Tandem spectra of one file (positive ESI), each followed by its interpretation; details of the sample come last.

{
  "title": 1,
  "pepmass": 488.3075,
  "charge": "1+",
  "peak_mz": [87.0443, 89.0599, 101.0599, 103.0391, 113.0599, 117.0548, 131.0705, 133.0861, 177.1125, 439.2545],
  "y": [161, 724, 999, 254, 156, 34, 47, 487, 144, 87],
  "assignment": ["C4H7O2+", "C4H9O2+", "C5H9O2+", "C4H7O3+", "C6H9O2+", "", "C6H11O3+", "", "C8H17O4+", "C20H39O10+"]
}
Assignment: C21H46NO11+; most likely C21H42O11 as [M+NH4]+. No structure assigned. Retention 319 s.

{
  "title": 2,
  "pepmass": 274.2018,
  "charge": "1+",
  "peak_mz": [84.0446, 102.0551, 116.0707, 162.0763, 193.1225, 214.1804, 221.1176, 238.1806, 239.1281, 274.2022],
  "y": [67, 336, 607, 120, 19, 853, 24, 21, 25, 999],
  "assignment": ["C4H6NO+", "C4H8NO2+", "C5H10NO2+", "C6H12NO4+", "", "C12H24NO2+", "", "", "", "precursor"]
}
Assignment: The ion is C14H28NO4+. Likely class: Carboxylic acids and derivatives. Retention 320 s.

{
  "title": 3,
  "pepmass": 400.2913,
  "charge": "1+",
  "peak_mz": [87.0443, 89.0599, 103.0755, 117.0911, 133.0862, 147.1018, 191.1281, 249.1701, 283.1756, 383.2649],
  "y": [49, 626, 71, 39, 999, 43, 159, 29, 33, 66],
  "assignment": ["C4H7O2+", "C4H9O2+", "C5H11O2+", "", "", "C7H15O3+", "C9H19O4+", "", "", "C18H39O8+"]
}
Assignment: C18H42NO8+; most likely C18H38O8 as [M+NH4]+. No structure assigned. Retention 321 s.
Possible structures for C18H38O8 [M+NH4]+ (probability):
  0.07 CC(O)COC(C)COC(C)COC(C)COCCOCCOCCO (in silico)
  0.06 CC(CO)OCC(C)OCC(C)OCC(C)OCCOCCOCCO (in silico)
  0.87 none of these

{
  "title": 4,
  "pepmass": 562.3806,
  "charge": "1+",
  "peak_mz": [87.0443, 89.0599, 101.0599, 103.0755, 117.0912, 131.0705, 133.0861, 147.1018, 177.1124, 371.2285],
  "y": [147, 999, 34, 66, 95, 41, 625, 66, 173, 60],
  "assignment": ["C4H7O2+", "C4H9O2+", "", "C5H11O2+", "C6H13O2+", "C6H11O3+", "", "C7H15O3+", "C8H17O4+", "C16H35O9+"]
}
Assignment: C25H56NO12+; most likely C25H52O12 as [M+NH4]+. No structure assigned. Retention 324 s.
Possible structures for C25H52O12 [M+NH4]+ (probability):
  0.06 CC(C)OCCOCCOCCOCCOCCOCCOCCOCCOCCOCCOCCO
  0.05 CCOCCOCCOCCOCCOCCOCCOCCOCCOCCOCCOCCOC
  0.04 CC(COCCOCCOCCOCCOCCO)OCC(C)OCC(C)OCCOCCOCCO (in silico)
  0.85 none of these

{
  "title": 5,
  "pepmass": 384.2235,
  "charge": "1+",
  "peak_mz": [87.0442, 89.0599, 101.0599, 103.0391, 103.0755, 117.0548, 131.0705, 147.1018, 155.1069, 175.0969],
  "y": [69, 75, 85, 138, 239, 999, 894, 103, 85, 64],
  "assignment": ["C4H7O2+", "C4H9O2+", "C5H9O2+", "C4H7O3+", "C5H11O2+", "C5H9O3+", "C6H11O3+", "C7H15O3+", "C9H15O2+", "C8H15O4+"]
}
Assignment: C16H34NO9+; most likely C16H30O9 as [M+NH4]+. No structure assigned. Retention 324 s.
Possible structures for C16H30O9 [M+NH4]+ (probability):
  0.09 CCOC(=O)COCCOCCOCCOCCOCC(=O)OCC
  0.04 COC(=O)CCOCCOCCOCCOCCOCCC(=O)OC
  0.87 none of these

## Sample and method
Source given for the study: environmental samples
MS platform: Q Exactive
Preparation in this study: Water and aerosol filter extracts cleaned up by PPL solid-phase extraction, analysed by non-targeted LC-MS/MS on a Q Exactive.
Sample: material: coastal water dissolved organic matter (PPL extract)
Title: IB Spray-Bio-DOM 2019 - Non-targted Metabolomics from Seaspray-Aerosol and River and Ocean DOM
Repository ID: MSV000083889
